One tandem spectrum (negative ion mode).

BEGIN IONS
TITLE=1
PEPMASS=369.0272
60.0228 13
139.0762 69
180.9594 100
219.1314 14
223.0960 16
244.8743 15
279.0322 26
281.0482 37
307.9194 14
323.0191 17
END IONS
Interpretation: Not annotated.
